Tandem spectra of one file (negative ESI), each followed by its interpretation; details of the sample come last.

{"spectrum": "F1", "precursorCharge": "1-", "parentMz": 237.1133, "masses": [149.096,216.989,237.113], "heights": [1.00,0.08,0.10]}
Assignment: The ion is C13H17O4-. Estimated probability 1.00. RT 5.8 min. CE 40.
Peak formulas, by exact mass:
- 149.096: C10H13O- loss of C3H4O3
- 237.113: precursor

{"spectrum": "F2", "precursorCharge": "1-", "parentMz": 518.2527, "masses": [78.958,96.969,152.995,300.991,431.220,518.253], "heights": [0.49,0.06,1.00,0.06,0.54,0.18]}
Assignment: [M-H]- of LPS 18:3, C24H42NO9P. Estimated probability 0.93. RT 8.4 min. CE 40.
Peak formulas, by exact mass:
- 78.958: O3P-
- 96.969: H2O4P-
- 152.995: C3H6O5P-
- 518.253: precursor

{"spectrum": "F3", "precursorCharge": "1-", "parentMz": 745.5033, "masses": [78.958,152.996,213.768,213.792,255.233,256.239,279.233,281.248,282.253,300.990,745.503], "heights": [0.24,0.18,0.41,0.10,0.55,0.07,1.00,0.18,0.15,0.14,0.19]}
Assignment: [M-H]- of PG 16:0_18:2, C40H75O10P (rule-based lipid annotation). RT 7.5 min. CE 40.
Peak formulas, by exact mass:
- 78.958: O3P-
- 152.996: C3H6O5P-
- 745.503: precursor

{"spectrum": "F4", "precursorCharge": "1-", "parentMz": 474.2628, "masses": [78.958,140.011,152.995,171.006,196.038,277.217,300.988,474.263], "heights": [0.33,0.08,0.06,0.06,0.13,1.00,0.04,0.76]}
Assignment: lysophosphatidylethanolamine; LPE 18:3; C23H42NO7P; [M-H]-. RT 8.5 min. CE 40.
Peak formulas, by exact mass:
- 78.958: O3P-
- 140.011: C2H7NO4P-
- 152.995: C3H6O5P-
- 171.006: C3H8O6P-
- 196.038: C5H11NO5P-
- 474.263: precursor

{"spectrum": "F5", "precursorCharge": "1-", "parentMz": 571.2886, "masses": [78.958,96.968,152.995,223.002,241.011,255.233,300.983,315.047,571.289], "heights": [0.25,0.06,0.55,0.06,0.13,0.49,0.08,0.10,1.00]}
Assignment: Level 3: LPI 16:0 | C25H49O12P | [M-H]-. RT 9.4 min. CE 40.
Peak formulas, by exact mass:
- 78.958: O3P-
- 96.968: H2O4P-
- 152.995: C3H6O5P-
- 241.011: C6H10O8P-
- 315.047: C9H16O10P-
- 571.289: precursor

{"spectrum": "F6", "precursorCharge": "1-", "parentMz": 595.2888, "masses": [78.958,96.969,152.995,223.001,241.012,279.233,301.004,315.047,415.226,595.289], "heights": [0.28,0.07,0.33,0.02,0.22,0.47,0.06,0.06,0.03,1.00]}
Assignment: LPI 18:2, C27H49O12P, [M-H]-; lysophosphatidylinositol by its class-specific fragments. The chain is known only by its carbons and double bonds. RT 9.3 min. CE 40.
Peak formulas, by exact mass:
- 78.958: O3P-
- 96.969: H2O4P-
- 152.995: C3H6O5P-
- 315.047: C9H16O10P-
- 595.289: precursor

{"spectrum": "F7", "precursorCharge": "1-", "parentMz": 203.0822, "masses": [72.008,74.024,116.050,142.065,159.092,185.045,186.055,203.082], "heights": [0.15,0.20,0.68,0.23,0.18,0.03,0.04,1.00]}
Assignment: Putatively Tryptophan (C11H12N2O2, [M-H]-): NC(Cc1c[nH]c2ccccc12)C(=O)O. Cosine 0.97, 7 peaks. RT 5.2 min. CE 40.
Peak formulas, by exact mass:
- 72.008: C2H2NO2-
- 74.024: C2H4NO2- glycinate
- 116.050: C8H6N- (piece *c1c[nH]c2ccccc12)
- 142.065: C10H8N- loss of CH3NO2
- 159.092: C10H11N2- loss of CO2
- 186.055: C11H8NO2- loss of NH3
- 203.082: precursor

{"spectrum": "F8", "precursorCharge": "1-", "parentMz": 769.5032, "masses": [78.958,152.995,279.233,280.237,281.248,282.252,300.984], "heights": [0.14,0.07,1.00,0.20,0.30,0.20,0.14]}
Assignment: Level 3: PG 18:2_18:2 | C42H75O10P | [M-H]-. RT 8.7 min. CE 40.
Peak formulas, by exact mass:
- 78.958: O3P-
- 152.995: C3H6O5P-

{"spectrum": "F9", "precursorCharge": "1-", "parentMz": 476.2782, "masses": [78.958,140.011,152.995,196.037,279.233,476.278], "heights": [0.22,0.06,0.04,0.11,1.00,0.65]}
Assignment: [M-H]- of LPE 18:2, C23H44NO7P (rule-based lipid annotation). RT 9.0 min. CE 40.
Peak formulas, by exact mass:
- 78.958: O3P-
- 140.011: C2H7NO4P-
- 152.995: C3H6O5P-
- 196.037: C5H11NO5P-
- 476.278: precursor

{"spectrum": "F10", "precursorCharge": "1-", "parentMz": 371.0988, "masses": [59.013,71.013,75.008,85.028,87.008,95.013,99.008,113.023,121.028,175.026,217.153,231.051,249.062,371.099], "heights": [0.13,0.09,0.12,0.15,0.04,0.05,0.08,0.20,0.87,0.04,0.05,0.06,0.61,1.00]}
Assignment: [M-H]-, C16H20O10, O1C(OCC(O)COC(=O)c2ccccc2)C(O)C(O)C(O)C1C(=O)O, 6-(3-benzoyloxy-2-hydroxypropoxy)-3,4,5-trihydroxyoxane-2-carboxylic acid [level 2] No standard was run, so an isomer is possible. RT 5.5 min. CE 40.
Peak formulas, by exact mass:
- 59.013: C2H3O2-
- 71.013: C3H3O2-
- 75.008: C2H3O3-
- 85.028: C4H5O2-
- 87.008: C3H3O3-
- 95.013: C5H3O2-
- 99.008: C4H3O3-
- 113.023: C5H5O3-
- 121.028: C7H5O2-
- 371.099: precursor

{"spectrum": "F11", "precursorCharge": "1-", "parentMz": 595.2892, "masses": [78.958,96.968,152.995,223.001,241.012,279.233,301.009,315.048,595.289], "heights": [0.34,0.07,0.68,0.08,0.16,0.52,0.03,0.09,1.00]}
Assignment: Fragments are those of a lysophosphatidylinositol. Mass fits LPI 18:2, C27H49O12P, as [M-H]-. Double-bond position and branching are not determined. RT 8.9 min. CE 40.
Peak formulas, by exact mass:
- 78.958: O3P-
- 96.968: H2O4P-
- 152.995: C3H6O5P-
- 301.009: C11H10O8P-
- 315.048: C16H11O7-
- 595.289: precursor

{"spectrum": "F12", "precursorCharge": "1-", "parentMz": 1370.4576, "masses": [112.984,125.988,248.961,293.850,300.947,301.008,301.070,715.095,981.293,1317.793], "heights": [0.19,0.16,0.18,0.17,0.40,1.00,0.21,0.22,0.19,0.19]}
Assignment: Not annotated. RT 9.1 min. CE 40.

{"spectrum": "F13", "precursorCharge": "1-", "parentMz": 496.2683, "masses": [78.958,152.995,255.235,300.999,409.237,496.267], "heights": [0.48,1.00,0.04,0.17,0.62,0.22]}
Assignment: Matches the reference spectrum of LPS 16:0: C22H44NO9P, ion [M-H]-. Branching and the place of the chain on the backbone are not determined. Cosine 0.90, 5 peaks. RT 9.4 min. CE 40.
Peak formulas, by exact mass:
- 78.958: O3P-
- 152.995: C3H6O5P-
- 496.267: precursor

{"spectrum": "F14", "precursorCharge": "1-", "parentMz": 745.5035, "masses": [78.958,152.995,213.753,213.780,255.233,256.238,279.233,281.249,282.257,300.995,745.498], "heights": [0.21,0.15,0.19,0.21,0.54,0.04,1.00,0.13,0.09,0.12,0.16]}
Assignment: [M-H]- of PG 16:0_18:2, C40H75O10P (rule-based lipid annotation). RT 7.9 min. CE 40.
Peak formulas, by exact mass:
- 78.958: O3P-
- 152.995: C3H6O5P-
- 745.498: precursor

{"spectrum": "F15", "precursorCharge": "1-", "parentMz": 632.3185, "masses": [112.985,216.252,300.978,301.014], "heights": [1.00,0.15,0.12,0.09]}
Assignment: The ion is C28H52NNaO11P-. This ion alone may not settle the call. Estimated probability 0.94. RT 9.0 min. CE 40.
Peak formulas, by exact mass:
- 112.985: C2H2NaO4-

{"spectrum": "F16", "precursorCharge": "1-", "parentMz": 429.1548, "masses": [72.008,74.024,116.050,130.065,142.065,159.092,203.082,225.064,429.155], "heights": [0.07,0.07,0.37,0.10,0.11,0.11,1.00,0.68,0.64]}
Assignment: Neutral formula C11H12N2O2 ([2M+Na-2H]-); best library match Tryptophan, SMILES NC(Cc1c[nH]c2ccccc12)C(=O)O. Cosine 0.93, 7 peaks. RT 5.2 min. CE 40.
Peak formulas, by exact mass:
- 72.008: C2H2NO2-
- 116.050: C8H6N- (piece *c1c[nH]c2ccccc12)
- 130.065: C9H8N- (piece *Cc1c[nH]c2ccccc12)
- 142.065: C10H8N-
- 159.092: C10H11N2- (piece *C(N)Cc1c[nH]c2ccccc12)
- 429.155: precursor

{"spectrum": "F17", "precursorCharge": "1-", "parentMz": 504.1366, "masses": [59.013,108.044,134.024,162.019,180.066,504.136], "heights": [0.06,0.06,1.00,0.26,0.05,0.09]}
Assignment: [M-H]- of C20H27NO14: DIBOA + O-Hex-Hex, O=C1C(OC2OC(CO)C(OC3OC(CO)C(O)C(O)C3O)C(O)C2O)Oc2ccccc2N1O, or an isomer much like it. Estimated probability 0.97. RT 5.1 min. CE 40.
Ranked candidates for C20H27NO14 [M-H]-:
- 13% DIBOA + O-Hex-Hex, O=C1C(OC2OC(CO)C(OC3OC(CO)C(O)C(O)C3O)C(O)C2O)Oc2ccccc2N1O
- 6% O=C1C(OC2OC(CO)C(O)C(OC3OC(CO)C(O)C(O)C3O)C2O)Oc2ccccc2N1O (in silico)
- 81% other
Peak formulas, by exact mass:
- 59.013: C2H3O2-
- 108.044: C6H6NO-
- 134.024: C7H4NO2-
- 180.066: C9H10NO3-
- 504.136: precursor

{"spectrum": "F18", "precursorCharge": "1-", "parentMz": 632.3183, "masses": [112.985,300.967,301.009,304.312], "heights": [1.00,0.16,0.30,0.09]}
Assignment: The ion is C28H52NNaO11P-. This ion alone may not settle the call. Estimated probability 0.97. RT 9.3 min. CE 40.
Peak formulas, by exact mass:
- 112.985: C2H2NaO4-

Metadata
Species: Triticum aestivum
Mass spectrometer: Thermo Q Exactive HF-X Orbitrap
Study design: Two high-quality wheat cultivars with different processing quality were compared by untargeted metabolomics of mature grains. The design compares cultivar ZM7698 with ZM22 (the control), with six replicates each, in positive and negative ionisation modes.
Extract: 80% methanol
Method: negative polarity, C18
Material: grain
Strain: Zhengmai 7698
Sample: sample source: wheat grains
Project: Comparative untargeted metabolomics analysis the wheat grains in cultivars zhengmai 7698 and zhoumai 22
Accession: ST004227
